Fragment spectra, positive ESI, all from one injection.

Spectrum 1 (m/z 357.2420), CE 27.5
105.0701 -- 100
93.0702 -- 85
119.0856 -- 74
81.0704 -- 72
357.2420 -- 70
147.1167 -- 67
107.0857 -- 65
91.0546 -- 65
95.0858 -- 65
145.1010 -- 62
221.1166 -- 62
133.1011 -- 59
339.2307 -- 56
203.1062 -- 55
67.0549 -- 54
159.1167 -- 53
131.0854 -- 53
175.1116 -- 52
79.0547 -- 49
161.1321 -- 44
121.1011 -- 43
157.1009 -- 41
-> Composition C23H33O3+; not identified further.
Assigned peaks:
  67.0549: C5H7+
  79.0547: C6H7+
  81.0704: C6H9+
  91.0546: C7H7+
  93.0702: C7H9+
  95.0858: C7H11+
  105.0701: C8H9+
  107.0857: C8H11+
  119.0856: C9H11+
  121.1011: C9H13+
  131.0854: C10H11+
  133.1011: C10H13+
  145.1010: C11H13+
  147.1167: C11H15+
  157.1009: C12H13+
  159.1167: C12H15+
  161.1321: C12H17+
  175.1116: C12H15O+
  203.1062: C13H15O2+
  221.1166: C13H17O3+
  357.2420: precursor

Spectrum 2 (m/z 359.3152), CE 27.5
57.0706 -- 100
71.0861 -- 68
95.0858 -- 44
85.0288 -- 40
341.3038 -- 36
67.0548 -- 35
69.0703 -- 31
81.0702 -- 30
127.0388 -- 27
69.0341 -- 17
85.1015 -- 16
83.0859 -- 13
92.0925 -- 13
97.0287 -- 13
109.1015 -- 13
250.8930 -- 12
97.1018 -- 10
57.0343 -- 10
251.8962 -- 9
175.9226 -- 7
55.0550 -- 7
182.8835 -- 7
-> C21H43O4+; most likely C21H42O4 as [M+H]+. No structure assigned.
Assigned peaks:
  55.0550: C4H7+
  57.0343: C3H5O+
  57.0706: C4H9+
  67.0548: C5H7+
  69.0341: C4H5O+
  69.0703: C5H9+
  71.0861: C5H11+
  81.0702: C6H9+
  83.0859: C6H11+
  85.0288: C4H5O2+
  85.1015: C6H13+
  95.0858: C7H11+
  97.0287: C5H5O2+
  97.1018: C7H13+
  109.1015: C8H13+

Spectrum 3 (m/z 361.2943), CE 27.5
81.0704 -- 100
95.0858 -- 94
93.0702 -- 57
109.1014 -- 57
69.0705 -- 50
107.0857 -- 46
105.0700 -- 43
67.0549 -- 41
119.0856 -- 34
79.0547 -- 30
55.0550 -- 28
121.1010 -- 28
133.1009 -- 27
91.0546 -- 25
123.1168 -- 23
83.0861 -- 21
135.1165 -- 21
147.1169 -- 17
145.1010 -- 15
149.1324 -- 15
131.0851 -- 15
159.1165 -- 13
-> C20H41O5+; most likely C20H40O5 as [M+H]+. No structure assigned. Likely class: Prenol lipids.
Assigned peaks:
  55.0550: C4H7+
  67.0549: C5H7+
  69.0705: C5H9+
  79.0547: C6H7+
  81.0704: C6H9+
  83.0861: C6H11+
  91.0546: C7H7+
  93.0702: C7H9+
  95.0858: C7H11+
  105.0700: C8H9+
  107.0857: C8H11+
  109.1014: C8H13+
  119.0856: C9H11+
  121.1010: C9H13+
  123.1168: C9H15+
  131.0851: C10H11+
  133.1009: C10H13+
  135.1165: C10H15+
  145.1010: C11H13+
  147.1169: C11H15+
  149.1324: C11H17+
  159.1165: C12H15+

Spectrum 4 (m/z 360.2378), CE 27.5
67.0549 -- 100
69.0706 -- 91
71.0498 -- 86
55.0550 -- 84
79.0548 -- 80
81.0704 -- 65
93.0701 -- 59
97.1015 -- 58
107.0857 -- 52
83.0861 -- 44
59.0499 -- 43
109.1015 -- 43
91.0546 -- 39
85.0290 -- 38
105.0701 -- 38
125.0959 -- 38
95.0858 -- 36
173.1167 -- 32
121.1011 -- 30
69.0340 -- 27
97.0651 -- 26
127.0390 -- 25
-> C18H34NO6+; most likely C18H30O6 as [M+NH4]+. No structure assigned.
Assigned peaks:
  55.0550: C4H7+
  59.0499: C3H7O+
  67.0549: C5H7+
  69.0340: C4H5O+
  69.0706: C5H9+
  71.0498: C4H7O+
  79.0548: C6H7+
  81.0704: C6H9+
  83.0861: C6H11+
  85.0290: C4H5O2+
  91.0546: C7H7+
  93.0701: C7H9+
  95.0858: C7H11+
  97.0651: C6H9O+
  97.1015: C7H13+
  105.0701: C8H9+
  107.0857: C8H11+
  109.1015: C8H13+
  121.1011: C9H13+
  125.0959: C8H13O+
  127.0390: C6H7O3+
  173.1167: C9H17O3+

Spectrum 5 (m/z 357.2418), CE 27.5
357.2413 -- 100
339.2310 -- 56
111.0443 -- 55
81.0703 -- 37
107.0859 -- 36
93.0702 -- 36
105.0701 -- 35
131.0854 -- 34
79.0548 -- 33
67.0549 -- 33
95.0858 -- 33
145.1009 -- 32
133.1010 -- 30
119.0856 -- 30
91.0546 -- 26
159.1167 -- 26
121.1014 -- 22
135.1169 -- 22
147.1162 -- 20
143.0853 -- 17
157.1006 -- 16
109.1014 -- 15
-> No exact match. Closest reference: Gitoxigenin, CC12CCC(O)CC1CCC1C2CCC2(C)C(C3=CC(=O)OC3)C(O)CC12O ([M+H-H2O]+ 373.2373), shifted by -15.9949 (-O). Ion formula C23H33O3+. The link is tentative.
Assigned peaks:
  67.0549: C5H7+
  79.0548: C6H7+
  81.0703: C6H9+
  91.0546: C7H7+
  93.0702: C7H9+
  95.0858: C7H11+
  105.0701: C8H9+
  107.0859: C8H11+
  109.1014: C8H13+
  119.0856: C9H11+
  121.1014: C9H13+
  131.0854: C10H11+
  133.1010: C10H13+
  135.1169: C10H15+
  143.0853: C11H11+
  145.1009: C11H13+
  147.1162: C11H15+
  157.1006: C12H13+
  159.1167: C12H15+
  339.2310: C23H31O2+ (H2O lost)
  357.2413: precursor

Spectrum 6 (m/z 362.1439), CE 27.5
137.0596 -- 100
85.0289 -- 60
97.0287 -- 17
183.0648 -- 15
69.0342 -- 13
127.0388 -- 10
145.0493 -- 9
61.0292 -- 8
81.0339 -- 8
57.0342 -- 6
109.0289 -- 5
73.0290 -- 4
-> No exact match. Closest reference: 2-Hydroxy-4-(2-hydroxyethyl)phenyl-beta-D-glucopyranoside, OCCc1ccc(OC2OC(CO)C(O)C(O)C2O)c(O)c1 ([M+NH4]+ 334.1496), shifted by +27.9949 (+CO). So [M+NH4]+ of C15H20O9. The formula is firmer than the structure.
Assigned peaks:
  57.0342: C3H5O+
  61.0292: C2H5O2+
  69.0342: C4H5O+
  81.0339: C5H5O+
  85.0289: C4H5O2+
  97.0287: C5H5O2+
  109.0289: C6H5O2+
  127.0388: C6H7O3+
  137.0596: C8H9O2+
  145.0493: C6H9O4+
  183.0648: C9H11O4+

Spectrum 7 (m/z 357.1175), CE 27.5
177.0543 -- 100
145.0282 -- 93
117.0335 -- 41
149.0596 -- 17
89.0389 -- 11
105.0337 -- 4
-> C16H21O9+; most likely C16H20O9 as [M+H]+. No structure assigned. Likely class: Cinnamic acids and derivatives.
Candidates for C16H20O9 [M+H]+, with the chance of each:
  Feruloyl Hexoside, COc1cc(C=CC(=O)OC2OC(CO)C(O)C(O)C2O)ccc1O (0.20)
  HY-N2723, COc1cc(C=CC(=O)OCC2OC(O)C(O)C(O)C2O)ccc1O (0.08)
  not listed (0.72)
Assigned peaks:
  89.0389: C7H5+
  105.0337: C7H5O+
  117.0335: C8H5O+
  145.0282: C9H5O2+
  149.0596: C9H9O2+
  177.0543: C10H9O3+

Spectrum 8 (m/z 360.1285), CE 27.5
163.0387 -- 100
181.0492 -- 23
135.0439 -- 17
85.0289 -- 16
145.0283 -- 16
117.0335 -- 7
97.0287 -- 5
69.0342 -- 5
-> [M+NH4]+ of C15H18O9: Glucocaffeic acid, O=C(O)C=Cc1ccc(OC2OC(CO)C(O)C(O)C2O)c(O)c1, or an isomer much like it. Likely class: Organooxygen compounds.
Candidates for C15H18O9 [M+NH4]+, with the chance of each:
  Glucocaffeic acid, O=C(O)C=Cc1ccc(OC2OC(CO)C(O)C(O)C2O)c(O)c1 (0.22)
  Caffeic acid 3-glucoside, O=C(O)C=Cc1ccc(O)c(OC2OC(CO)C(O)C(O)C2O)c1 (0.21)
  Caffeic acid hexoside, O=C(C=Cc1ccc(O)c(O)c1)OC1OC(CO)C(O)C(O)C1O (0.11)
  not listed (0.46)
Assigned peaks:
  69.0342: C4H5O+
  85.0289: C4H5O2+
  97.0287: C5H5O2+
  117.0335: C8H5O+
  135.0439: C8H7O2+
  145.0283: C9H5O2+
  163.0387: C9H7O3+
  181.0492: C9H9O4+

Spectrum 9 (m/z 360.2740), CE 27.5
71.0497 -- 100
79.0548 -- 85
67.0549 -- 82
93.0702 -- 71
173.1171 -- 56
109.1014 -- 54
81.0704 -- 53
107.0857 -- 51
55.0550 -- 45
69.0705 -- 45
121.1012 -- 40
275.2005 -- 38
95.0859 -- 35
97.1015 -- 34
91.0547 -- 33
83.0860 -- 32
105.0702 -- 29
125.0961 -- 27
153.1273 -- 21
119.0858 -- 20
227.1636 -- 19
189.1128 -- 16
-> C19H38NO5+; most likely C19H34O5 as [M+NH4]+. No structure assigned.
Assigned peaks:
  55.0550: C4H7+
  67.0549: C5H7+
  69.0705: C5H9+
  71.0497: C4H7O+
  79.0548: C6H7+
  81.0704: C6H9+
  83.0860: C6H11+
  91.0547: C7H7+
  93.0702: C7H9+
  95.0859: C7H11+
  97.1015: C7H13+
  105.0702: C8H9+
  107.0857: C8H11+
  109.1014: C8H13+
  119.0858: C9H11+
  121.1012: C9H13+
  125.0961: C8H13O+
  153.1273: C10H17O+
  173.1171: C9H17O3+
  189.1128: C9H17O4+
  227.1636: C13H23O3+
  275.2005: C18H27O2+ (CH11NO3 lost)

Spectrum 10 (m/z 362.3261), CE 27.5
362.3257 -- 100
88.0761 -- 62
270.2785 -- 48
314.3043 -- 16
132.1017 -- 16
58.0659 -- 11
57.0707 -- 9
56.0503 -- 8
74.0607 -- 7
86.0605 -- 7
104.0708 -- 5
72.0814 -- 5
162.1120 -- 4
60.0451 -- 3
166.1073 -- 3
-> Composition C20H44NO4+; not identified further. Likely class: Organonitrogen compounds.
Assigned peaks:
  56.0503: C3H6N+
  57.0707: C4H9+
  58.0659: C3H8N+
  60.0451: C2H6NO+
  72.0814: C4H10N+
  74.0607: C3H8NO+
  86.0605: C4H8NO+
  88.0761: C4H10NO+
  104.0708: C4H10NO2+
  132.1017: C6H14NO2+
  162.1120: C7H16NO3+
  166.1073: C6H16NO4+
  270.2785: C17H36NO+ (C3H8O3 lost)
  362.3257: precursor

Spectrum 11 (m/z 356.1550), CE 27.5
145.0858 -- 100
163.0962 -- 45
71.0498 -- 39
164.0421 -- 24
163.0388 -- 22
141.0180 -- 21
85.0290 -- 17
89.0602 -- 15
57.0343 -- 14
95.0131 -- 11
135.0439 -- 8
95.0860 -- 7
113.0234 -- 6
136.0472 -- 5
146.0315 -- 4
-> C13H26NO10+; most likely C13H22O10 as [M+NH4]+. No structure assigned.
Assigned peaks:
  57.0343: C3H5O+
  71.0498: C4H7O+
  85.0290: C4H5O2+
  89.0602: C4H9O2+
  95.0131: C5H3O2+
  95.0860: C7H11+
  113.0234: C5H5O3+
  135.0439: C8H7O2+
  141.0180: C6H5O4+
  145.0858: C7H13O3+
  163.0388: C9H7O3+
  163.0962: C7H15O4+

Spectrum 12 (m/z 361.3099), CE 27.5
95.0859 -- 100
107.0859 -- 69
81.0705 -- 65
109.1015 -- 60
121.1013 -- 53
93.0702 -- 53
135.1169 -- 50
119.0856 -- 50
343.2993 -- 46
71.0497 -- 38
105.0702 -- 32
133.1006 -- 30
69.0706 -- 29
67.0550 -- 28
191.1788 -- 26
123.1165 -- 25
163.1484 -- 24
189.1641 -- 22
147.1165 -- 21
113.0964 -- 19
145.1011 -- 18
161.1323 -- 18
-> Composition C24H41O2+; not identified further.
Assigned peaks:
  67.0550: C5H7+
  69.0706: C5H9+
  71.0497: C4H7O+
  81.0705: C6H9+
  93.0702: C7H9+
  95.0859: C7H11+
  105.0702: C8H9+
  107.0859: C8H11+
  109.1015: C8H13+
  113.0964: C7H13O+
  119.0856: C9H11+
  121.1013: C9H13+
  123.1165: C9H15+
  133.1006: C10H13+
  135.1169: C10H15+
  145.1011: C11H13+
  147.1165: C11H15+
  161.1323: C12H17+
  163.1484: C12H19+
  189.1641: C14H21+
  191.1788: C14H23+
  343.2993: C24H39O+ (H2O lost)

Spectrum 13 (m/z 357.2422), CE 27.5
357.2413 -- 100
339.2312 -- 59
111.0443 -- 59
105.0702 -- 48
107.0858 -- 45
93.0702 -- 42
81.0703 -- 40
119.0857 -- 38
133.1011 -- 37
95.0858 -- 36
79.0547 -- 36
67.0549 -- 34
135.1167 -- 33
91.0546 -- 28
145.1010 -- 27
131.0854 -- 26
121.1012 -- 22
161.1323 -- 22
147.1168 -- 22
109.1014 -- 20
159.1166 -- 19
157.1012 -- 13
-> Composition C23H33O3+; not identified further. Likely class: Steroids and steroid derivatives.
Assigned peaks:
  67.0549: C5H7+
  79.0547: C6H7+
  81.0703: C6H9+
  91.0546: C7H7+
  93.0702: C7H9+
  95.0858: C7H11+
  105.0702: C8H9+
  107.0858: C8H11+
  109.1014: C8H13+
  111.0443: C6H7O2+
  119.0857: C9H11+
  121.1012: C9H13+
  131.0854: C10H11+
  133.1011: C10H13+
  135.1167: C10H15+
  145.1010: C11H13+
  147.1168: C11H15+
  157.1012: C12H13+
  159.1166: C12H15+
  161.1323: C12H17+
  339.2312: C23H31O2+ (H2O lost)
  357.2413: precursor

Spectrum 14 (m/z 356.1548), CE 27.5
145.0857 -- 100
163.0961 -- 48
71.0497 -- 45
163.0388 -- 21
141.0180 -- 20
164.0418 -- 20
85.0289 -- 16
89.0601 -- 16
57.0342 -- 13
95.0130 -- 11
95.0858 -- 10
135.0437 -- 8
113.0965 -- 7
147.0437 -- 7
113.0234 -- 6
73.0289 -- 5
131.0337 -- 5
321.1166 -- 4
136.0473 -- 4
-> C13H26NO10+; most likely C13H22O10 as [M+NH4]+. No structure assigned.
Assigned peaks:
  57.0342: C3H5O+
  71.0497: C4H7O+
  73.0289: C3H5O2+
  85.0289: C4H5O2+
  89.0601: C4H9O2+
  95.0130: C5H3O2+
  95.0858: C7H11+
  113.0234: C5H5O3+
  113.0965: C7H13O+
  131.0337: C5H7O4+
  135.0437: C8H7O2+
  141.0180: C6H5O4+
  145.0857: C7H13O3+
  147.0437: C9H7O2+
  163.0388: C9H7O3+
  163.0961: C7H15O4+

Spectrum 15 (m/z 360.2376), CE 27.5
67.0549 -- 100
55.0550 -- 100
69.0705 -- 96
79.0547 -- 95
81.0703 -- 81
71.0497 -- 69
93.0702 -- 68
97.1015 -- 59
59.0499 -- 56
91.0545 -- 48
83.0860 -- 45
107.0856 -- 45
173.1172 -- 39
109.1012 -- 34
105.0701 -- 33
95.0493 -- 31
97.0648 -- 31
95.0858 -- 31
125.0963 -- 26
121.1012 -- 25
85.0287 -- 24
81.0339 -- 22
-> C18H34NO6+; most likely C18H30O6 as [M+NH4]+. No structure assigned.
Assigned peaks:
  55.0550: C4H7+
  59.0499: C3H7O+
  67.0549: C5H7+
  69.0705: C5H9+
  71.0497: C4H7O+
  79.0547: C6H7+
  81.0339: C5H5O+
  81.0703: C6H9+
  83.0860: C6H11+
  85.0287: C4H5O2+
  91.0545: C7H7+
  93.0702: C7H9+
  95.0493: C6H7O+
  95.0858: C7H11+
  97.0648: C6H9O+
  97.1015: C7H13+
  105.0701: C8H9+
  107.0856: C8H11+
  109.1012: C8H13+
  121.1012: C9H13+
  125.0963: C8H13O+
  173.1172: C9H17O3+

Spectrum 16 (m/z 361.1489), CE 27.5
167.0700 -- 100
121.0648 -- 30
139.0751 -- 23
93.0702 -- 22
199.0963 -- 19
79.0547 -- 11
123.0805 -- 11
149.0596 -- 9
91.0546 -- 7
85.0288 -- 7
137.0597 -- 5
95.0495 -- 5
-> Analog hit: Verbenalin | COC(=O)C1=COC(OC2OC(CO)C(O)C(O)C2O)C2C(C)CC(=O)C12 | [M+H]+ | delta -27.9949 | -CO. Likely C16H24O9, observed as [M+H]+. The formula is firmer than the structure.
Assigned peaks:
  79.0547: C6H7+
  85.0288: C4H5O2+
  91.0546: C7H7+
  93.0702: C7H9+
  95.0495: C6H7O+
  121.0648: C8H9O+
  123.0805: C8H11O+
  139.0751: C8H11O2+
  149.0596: C9H9O2+
  167.0700: C9H11O3+
  199.0963: C10H15O4+

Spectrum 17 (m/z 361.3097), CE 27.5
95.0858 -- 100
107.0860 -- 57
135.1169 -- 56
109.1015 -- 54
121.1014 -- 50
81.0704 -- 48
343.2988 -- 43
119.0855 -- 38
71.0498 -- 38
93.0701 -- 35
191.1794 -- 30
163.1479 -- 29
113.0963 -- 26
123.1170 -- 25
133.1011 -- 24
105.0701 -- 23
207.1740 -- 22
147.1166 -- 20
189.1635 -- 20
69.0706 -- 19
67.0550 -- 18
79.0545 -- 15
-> Composition C24H41O2+; not identified further.
Assigned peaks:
  67.0550: C5H7+
  69.0706: C5H9+
  71.0498: C4H7O+
  79.0545: C6H7+
  81.0704: C6H9+
  93.0701: C7H9+
  95.0858: C7H11+
  105.0701: C8H9+
  107.0860: C8H11+
  109.1015: C8H13+
  113.0963: C7H13O+
  119.0855: C9H11+
  121.1014: C9H13+
  123.1170: C9H15+
  133.1011: C10H13+
  135.1169: C10H15+
  147.1166: C11H15+
  163.1479: C12H19+
  189.1635: C14H21+
  191.1794: C14H23+
  207.1740: C14H23O+
  343.2988: C24H39O+ (H2O lost)

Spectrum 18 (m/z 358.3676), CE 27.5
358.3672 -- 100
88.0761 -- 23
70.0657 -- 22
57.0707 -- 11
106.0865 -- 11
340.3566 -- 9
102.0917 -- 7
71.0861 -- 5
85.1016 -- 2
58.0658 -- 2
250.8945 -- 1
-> Composition C22H48NO2+; not identified further.
Assigned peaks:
  57.0707: C4H9+
  71.0861: C5H11+
  85.1016: C6H13+
  340.3566: C22H46NO+ (H2O lost)
  358.3672: precursor

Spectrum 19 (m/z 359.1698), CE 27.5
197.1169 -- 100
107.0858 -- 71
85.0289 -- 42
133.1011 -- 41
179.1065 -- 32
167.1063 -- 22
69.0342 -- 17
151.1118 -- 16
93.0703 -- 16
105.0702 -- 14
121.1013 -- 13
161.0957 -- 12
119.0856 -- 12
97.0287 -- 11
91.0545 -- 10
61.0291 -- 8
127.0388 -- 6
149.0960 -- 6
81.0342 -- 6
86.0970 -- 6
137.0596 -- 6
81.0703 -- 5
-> C17H27O8+; most likely C17H26O8 as [M+H]+. No structure assigned.
Assigned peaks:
  61.0291: C2H5O2+
  69.0342: C4H5O+
  81.0342: C5H5O+
  81.0703: C6H9+
  85.0289: C4H5O2+
  91.0545: C7H7+
  93.0703: C7H9+
  97.0287: C5H5O2+
  105.0702: C8H9+
  107.0858: C8H11+
  119.0856: C9H11+
  121.1013: C9H13+
  127.0388: C6H7O3+
  133.1011: C10H13+
  137.0596: C8H9O2+
  149.0960: C10H13O+
  151.1118: C10H15O+
  161.0957: C11H13O+
  167.1063: C10H15O2+
  179.1065: C11H15O2+
  197.1169: C11H17O3+

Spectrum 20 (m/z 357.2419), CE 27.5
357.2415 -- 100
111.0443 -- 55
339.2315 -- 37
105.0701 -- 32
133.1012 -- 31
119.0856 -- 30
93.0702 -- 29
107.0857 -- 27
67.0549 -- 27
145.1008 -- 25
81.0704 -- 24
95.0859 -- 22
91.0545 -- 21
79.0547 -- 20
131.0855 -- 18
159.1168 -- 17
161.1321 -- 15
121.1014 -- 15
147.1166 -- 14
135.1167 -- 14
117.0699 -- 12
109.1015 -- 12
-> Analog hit: Bufalin | CC12CCC(O)CC1CCC1C2CCC2(C)C(c3ccc(=O)oc3)CCC12O | [M+H]+ | delta -30.0106 | -CH2O. Likely C23H32O3, observed as [M+H]+. The scaffold is a hypothesis.
Assigned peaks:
  67.0549: C5H7+
  79.0547: C6H7+
  81.0704: C6H9+
  91.0545: C7H7+
  93.0702: C7H9+
  95.0859: C7H11+
  105.0701: C8H9+
  107.0857: C8H11+
  109.1015: C8H13+
  117.0699: C9H9+
  119.0856: C9H11+
  121.1014: C9H13+
  131.0855: C10H11+
  133.1012: C10H13+
  135.1167: C10H15+
  145.1008: C11H13+
  147.1166: C11H15+
  159.1168: C12H15+
  161.1321: C12H17+
  339.2315: C23H31O2+ (H2O lost)
  357.2415: precursor

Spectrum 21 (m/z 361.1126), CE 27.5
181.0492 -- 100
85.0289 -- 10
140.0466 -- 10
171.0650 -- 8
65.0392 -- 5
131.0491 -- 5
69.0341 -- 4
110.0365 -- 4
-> C15H21O10+; most likely C15H20O10 as [M+H]+. No structure assigned.
Candidates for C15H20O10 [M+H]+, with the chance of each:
  COc1cc(C(=O)OCC2OC(O)C(O)C(O)C2O)cc(OC)c1O (0.44)
  COc1cc(C(=O)OC2C(O)OC(CO)C(O)C2O)cc(OC)c1O (0.04)
  COc1cc(C(=O)OCC(O)C(O)C(O)C(O)C=O)cc(OC)c1O (in silico) (0.03)
  not listed (0.49)
Assigned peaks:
  65.0392: C5H5+
  69.0341: C4H5O+
  85.0289: C4H5O2+
  131.0491: C9H7O+
  171.0650: C8H11O4+
  181.0492: C9H9O4+

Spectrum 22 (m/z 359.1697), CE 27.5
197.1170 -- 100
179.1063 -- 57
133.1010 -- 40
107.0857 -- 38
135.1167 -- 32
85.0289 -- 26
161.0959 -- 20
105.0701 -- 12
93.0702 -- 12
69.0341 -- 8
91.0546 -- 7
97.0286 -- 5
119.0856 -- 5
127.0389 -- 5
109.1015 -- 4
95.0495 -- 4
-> C17H27O8+; most likely C17H26O8 as [M+H]+. No structure assigned.
Candidates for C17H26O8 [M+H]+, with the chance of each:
  CC1(C)CC(OC2OC(CO)C(O)C(O)C2O)CC2(C)OC(=O)C=C12 (0.38)
  not listed (0.62)
Assigned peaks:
  69.0341: C4H5O+
  85.0289: C4H5O2+
  91.0546: C7H7+
  93.0702: C7H9+
  95.0495: C6H7O+
  97.0286: C5H5O2+
  105.0701: C8H9+
  107.0857: C8H11+
  109.1015: C8H13+
  119.0856: C9H11+
  127.0389: C6H7O3+
  133.1010: C10H13+
  135.1167: C10H15+
  161.0959: C11H13O+
  179.1063: C11H15O2+
  197.1170: C11H17O3+

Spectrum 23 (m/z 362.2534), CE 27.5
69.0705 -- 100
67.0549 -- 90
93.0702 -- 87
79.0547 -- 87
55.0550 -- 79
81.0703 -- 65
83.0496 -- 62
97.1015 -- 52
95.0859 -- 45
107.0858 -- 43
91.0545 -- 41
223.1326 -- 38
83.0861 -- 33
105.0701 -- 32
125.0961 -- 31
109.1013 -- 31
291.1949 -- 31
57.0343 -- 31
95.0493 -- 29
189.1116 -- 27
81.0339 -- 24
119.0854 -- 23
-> C18H36NO6+; most likely C18H32O6 as [M+NH4]+. No structure assigned.
Candidates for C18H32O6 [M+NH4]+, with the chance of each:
  delta14-9-PhytoF, CCC(O)C=CC(O)C1CC(O)C(CCCCCCCC(=O)O)O1 (0.05)
  delta10-13-PhytoF, CCC1OC(C(O)C=CC(O)CCCCCCCC(=O)O)CC1O (0.04)
  delta14-10-PhytoF, CCC(O)C=CC1OC(C(O)CCCCCCCC(=O)O)CC1O (0.04)
  FA 18:2+4O, CCC(O)C1CC(O)C(C=CC(O)CCCCCCCC(=O)O)O1 (0.03)
  not listed (0.84)
Assigned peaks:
  55.0550: C4H7+
  57.0343: C3H5O+
  67.0549: C5H7+
  69.0705: C5H9+
  79.0547: C6H7+
  81.0339: C5H5O+
  81.0703: C6H9+
  83.0496: C5H7O+
  83.0861: C6H11+
  91.0545: C7H7+
  93.0702: C7H9+
  95.0493: C6H7O+
  95.0859: C7H11+
  97.1015: C7H13+
  105.0701: C8H9+
  107.0858: C8H11+
  109.1013: C8H13+
  119.0854: C9H11+
  125.0961: C8H13O+
  189.1116: C9H17O4+
  291.1949: C18H27O3+ (H9NO3 lost)

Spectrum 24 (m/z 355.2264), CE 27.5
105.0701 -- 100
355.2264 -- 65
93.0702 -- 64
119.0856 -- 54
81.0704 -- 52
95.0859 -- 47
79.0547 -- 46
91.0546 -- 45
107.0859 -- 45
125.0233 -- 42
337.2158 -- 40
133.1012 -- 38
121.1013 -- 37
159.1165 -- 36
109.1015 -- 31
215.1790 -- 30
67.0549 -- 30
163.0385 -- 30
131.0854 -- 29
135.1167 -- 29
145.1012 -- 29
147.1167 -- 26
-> Composition C23H31O3+; not identified further.
Candidates, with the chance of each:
  Gitoxigenin, CC12CCC(O)CC1CCC1C2CCC2(C)C(C3=CC(=O)OC3)C(O)CC12O as [M+H-2H2O]+ (0.09)
  CC12CCC(O)CC1CCC1C2CCC2(C)C1CC1OC12C1=CC(=O)OC1 as [M+H-H2O]+ (0.06)
  not listed (0.85)
Assigned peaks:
  67.0549: C5H7+
  79.0547: C6H7+
  81.0704: C6H9+
  91.0546: C7H7+
  93.0702: C7H9+
  95.0859: C7H11+
  105.0701: C8H9+
  107.0859: C8H11+
  109.1015: C8H13+
  119.0856: C9H11+
  121.1013: C9H13+
  125.0233: C6H5O3+
  131.0854: C10H11+
  133.1012: C10H13+
  135.1167: C10H15+
  145.1012: C11H13+
  147.1167: C11H15+
  159.1165: C12H15+
  163.0385: C9H7O3+
  215.1790: C16H23+
  337.2158: C23H29O2+ (H2O lost)
  355.2264: precursor

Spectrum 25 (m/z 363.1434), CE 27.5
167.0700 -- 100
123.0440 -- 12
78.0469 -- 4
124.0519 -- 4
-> Composition C19H23O7+; not identified further.
Assigned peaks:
  123.0440: C7H7O2+
  167.0700: C9H11O3+

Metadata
Organism listed for the study: Crataegus pinnatifida
Instrument: Q Exactive
Title: Reference metabolome of Crataegus pinnatifida, several tissues, redundant spectra removed
